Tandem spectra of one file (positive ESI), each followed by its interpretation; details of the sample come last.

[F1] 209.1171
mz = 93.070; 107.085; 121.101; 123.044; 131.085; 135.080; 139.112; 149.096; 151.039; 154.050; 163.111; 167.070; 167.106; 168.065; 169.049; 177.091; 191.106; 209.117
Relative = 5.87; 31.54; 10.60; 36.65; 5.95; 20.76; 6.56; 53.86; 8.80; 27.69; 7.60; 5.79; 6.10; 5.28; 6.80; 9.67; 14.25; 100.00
ion = C7H9+; C8H11+; C9H13+; C7H7O2+; C10H11+; C9H11O+; C9H15O+; C10H13O+; C8H7O3+; -; C11H15O+; C9H11O3+; C10H15O2+; -; -; C11H13O2+; C12H15O2+; C12H17O3+ (precursor)
Annotation?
Ion formula C12H17O3+; adduct and structure open. Confidence 1.00. RT = 4.7 min

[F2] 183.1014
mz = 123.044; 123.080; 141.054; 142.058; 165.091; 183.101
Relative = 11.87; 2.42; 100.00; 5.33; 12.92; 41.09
ion = C7H7O2+; C8H11O+; C7H9O3+; -; C10H13O2+; C10H15O3+ (precursor)
Annotation?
Level 3: related to the [M+H]+ ion of 2-Methyl-5-(prop-1-en-2-yl)cyclohex-3-enone, C=C(C)C1C=CC(C)C(=O)C1, with +O2 (+31.9898 Da). Ion C10H15O3+, neutral C10H14O3. Likely change: two more oxygens. RT = 4.7 min

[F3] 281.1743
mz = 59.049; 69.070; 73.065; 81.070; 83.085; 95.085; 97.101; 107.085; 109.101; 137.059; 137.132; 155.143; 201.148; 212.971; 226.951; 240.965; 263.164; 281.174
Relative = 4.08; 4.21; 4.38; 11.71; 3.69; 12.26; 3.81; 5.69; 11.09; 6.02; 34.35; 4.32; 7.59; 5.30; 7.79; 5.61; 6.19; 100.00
ion = C3H7O+; C5H9+; C4H9O+; C6H9+; C6H11+; C7H11+; C7H13+; C8H11+; C8H13+; C8H9O2+; C10H17+; C10H19O+; C11H21O3+; -; -; -; C16H23O3+; C16H25O4+ (precursor)
Annotation?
Ion formula C16H25O4+; adduct and structure open. Confidence 0.99. RT = 4.7 min

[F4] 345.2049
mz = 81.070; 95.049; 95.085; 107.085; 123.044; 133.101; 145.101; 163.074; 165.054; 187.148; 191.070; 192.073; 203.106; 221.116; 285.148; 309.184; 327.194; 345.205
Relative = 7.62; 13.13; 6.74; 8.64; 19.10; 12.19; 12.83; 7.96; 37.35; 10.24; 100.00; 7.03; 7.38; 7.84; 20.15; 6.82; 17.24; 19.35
ion = C6H9+; C6H7O+; C7H11+; C8H11+; C7H7O2+; C10H13+; C11H13+; C10H11O2+; C9H9O3+; C14H19+; C11H11O3+; -; C13H15O2+; C13H17O3+; C18H21O3+; C21H25O2+; C21H27O3+; C21H29O4+ (precursor)
What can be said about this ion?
Best ion formula, uncertain: C21H29O4+. Confidence 0.76. RT = 4.8 min

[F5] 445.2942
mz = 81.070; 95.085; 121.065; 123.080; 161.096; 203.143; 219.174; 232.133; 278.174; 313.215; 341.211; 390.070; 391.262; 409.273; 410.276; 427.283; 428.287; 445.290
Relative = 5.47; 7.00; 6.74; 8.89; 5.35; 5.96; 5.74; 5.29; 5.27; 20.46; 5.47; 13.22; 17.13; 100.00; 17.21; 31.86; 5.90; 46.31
ion = C6H9+; C7H11+; C8H9O+; C8H11O+; C11H13O+; C14H19O+; C15H23O+; -; -; C21H29O2+; C22H29O3+; -; C27H35O2+; C27H37O3+; -; C27H39O4+; -; C27H41O5+ (precursor)
Annotation?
Ion formula C27H41O5+; adduct and structure open. Confidence 1.00. RT = 4.6 min

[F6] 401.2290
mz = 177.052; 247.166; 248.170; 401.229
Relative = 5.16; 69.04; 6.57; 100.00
ion = C8H10NaO3+; C14H24NaO2+; -; C22H34NaO5+ (precursor)
What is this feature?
Likely formula C22H34O5 ([M+Na]+, ion C22H34NaO5+). Likely class: Prenol lipids. Confidence 1.00. RT = 4.8 min.
Possible structures for C22H34O5 [M+Na]+ (probability): Tricycloalternarene 7b, COC1CCC2=C(CC3C(C(C)CCC(O)C(C)(C)O)=CCC3(C)O2)C1=O, p=0.09 | Tricycloalternarene 7a, COC1CCC(=O)C2=C1OC1(C)CC=C(C(C)CCC(O)C(C)(C)O)C1C2, p=0.07 | none of these, p=0.84

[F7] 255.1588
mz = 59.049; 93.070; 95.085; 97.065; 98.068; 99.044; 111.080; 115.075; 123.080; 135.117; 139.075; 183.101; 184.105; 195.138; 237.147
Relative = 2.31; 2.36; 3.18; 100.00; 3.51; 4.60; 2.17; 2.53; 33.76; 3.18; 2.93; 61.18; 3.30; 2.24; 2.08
ion = -; -; -; C6H9O+; -; C5H7O2+; -; -; C8H11O+; -; -; C10H15O3+; -; -; -
Best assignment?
Best ion formula, uncertain: C14H23O4+. Confidence 0.84. RT = 4.7 min

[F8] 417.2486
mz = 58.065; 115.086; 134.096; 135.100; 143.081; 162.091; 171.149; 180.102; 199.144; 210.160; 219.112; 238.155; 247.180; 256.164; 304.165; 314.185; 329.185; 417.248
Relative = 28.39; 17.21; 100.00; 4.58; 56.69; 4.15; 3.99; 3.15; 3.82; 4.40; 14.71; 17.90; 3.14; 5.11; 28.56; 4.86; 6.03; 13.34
ion = C3H8N+; C5H11N2O+; C9H12N+; -; C6H11N2O2+; C10H12NO+; -; -; -; C11H20N3O+; C12H15N2O2+; C12H20N3O2+; -; C12H22N3O3+; C16H22N3O3+; C18H24N3O2+; C19H25N2O3+; C22H33N4O4+ (precursor)
What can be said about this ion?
Likely formula C22H32N4O4 ([M+H]+, ion C22H33N4O4+). Likely class: Carboxylic acids and derivatives. Confidence 1.00. RT = 4.6 min.
Possible structures for C22H32N4O4 [M+H]+ (probability): CC(C)CC1N=C(O)C(C)N(C)C(=O)CN=C(O)C(Cc2ccccc2)N(C)C1=O, p=0.14 | CC(C)CC1NC(=O)C(Cc2ccccc2)N(C)C(=O)CNC(=O)C(C)N(C)C1=O (in silico), p=0.03 | none of these, p=0.83

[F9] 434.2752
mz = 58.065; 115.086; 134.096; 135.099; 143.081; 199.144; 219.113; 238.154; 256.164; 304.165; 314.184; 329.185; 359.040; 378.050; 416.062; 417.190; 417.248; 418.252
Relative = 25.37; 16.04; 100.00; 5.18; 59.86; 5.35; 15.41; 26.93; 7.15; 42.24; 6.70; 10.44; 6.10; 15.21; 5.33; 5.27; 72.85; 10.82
ion = C3H8N+; C5H11N2O+; C9H12N+; -; C6H11N2O2+; C10H19N2O2+; C12H15N2O2+; C12H20N3O2+; -; C16H22N3O3+; -; C19H25N2O3+; -; -; -; -; C22H33N4O4+; -
Which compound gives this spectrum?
Likely formula C22H32N4O4 ([M+NH4]+, ion C22H36N5O4+). Likely class: Carboxylic acids and derivatives. Confidence 0.99. RT = 4.6 min

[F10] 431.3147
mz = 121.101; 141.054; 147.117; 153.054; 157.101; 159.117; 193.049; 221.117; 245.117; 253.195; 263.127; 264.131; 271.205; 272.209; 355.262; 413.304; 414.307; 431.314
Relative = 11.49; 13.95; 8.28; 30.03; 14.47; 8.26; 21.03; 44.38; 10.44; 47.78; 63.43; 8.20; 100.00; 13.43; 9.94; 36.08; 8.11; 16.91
ion = C9H13+; C7H9O3+; C11H15+; C8H9O3+; C12H13+; C12H15+; C10H9O4+; C13H17O3+; C15H17O3+; C19H25+; C15H19O4+; -; C19H27O+; -; C24H35O2+; C27H41O3+; -; C27H43O4+ (precursor)
Best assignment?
Ion formula C27H43O4+; adduct and structure open. Likely class: Steroids and steroid derivatives. Confidence 1.00. RT = 4.7 min

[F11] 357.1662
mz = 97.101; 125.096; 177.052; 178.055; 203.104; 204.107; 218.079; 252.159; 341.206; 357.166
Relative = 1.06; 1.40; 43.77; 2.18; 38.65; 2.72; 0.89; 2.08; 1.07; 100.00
ion = -; -; C8H10NaO3+; -; C11H16NaO2+; -; -; -; -; C19H26NaO5+ (precursor)
What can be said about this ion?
Likely formula C19H26O5 ([M+Na]+, ion C19H26NaO5+). Confidence 0.92. RT = 4.8 min

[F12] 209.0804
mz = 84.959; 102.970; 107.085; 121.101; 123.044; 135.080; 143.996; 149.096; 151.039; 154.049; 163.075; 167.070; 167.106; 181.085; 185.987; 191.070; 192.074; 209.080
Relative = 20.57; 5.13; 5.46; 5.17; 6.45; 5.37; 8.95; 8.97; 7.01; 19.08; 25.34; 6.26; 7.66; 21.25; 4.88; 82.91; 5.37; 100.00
ion = -; -; C8H11+; C9H13+; C7H7O2+; C9H11O+; -; -; C8H7O3+; -; C10H11O2+; C9H11O3+; -; C10H13O3+; -; C11H11O3+; -; C11H13O4+ (precursor)
What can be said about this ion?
Likely formula C11H12O4 ([M+H]+, ion C11H13O4+). Confidence 0.84. RT = 4.8 min.
Possible structures for C11H12O4 [M+H]+ (probability): 6-Methoxymellein, COc1cc(O)c2c(c1)CC(C)OC2=O, p=0.06 | Monaschromone, Cc1c(O)cc2c(c1O)C(=O)OC(C)C2, p=0.04 | 2,4-dihydroxy-3-methyl-6-(2-oxopropyl)benzaldehyde, CC(=O)Cc1cc(O)c(C)c(O)c1C=O, p=0.03 | none of these, p=0.87

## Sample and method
Species: Alternaria
Mass spectrometer: Q Exactive
Sample: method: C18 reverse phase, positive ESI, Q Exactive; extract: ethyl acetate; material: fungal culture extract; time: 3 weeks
Data set: Chemical and Genetic Fungal Diversity
MassIVE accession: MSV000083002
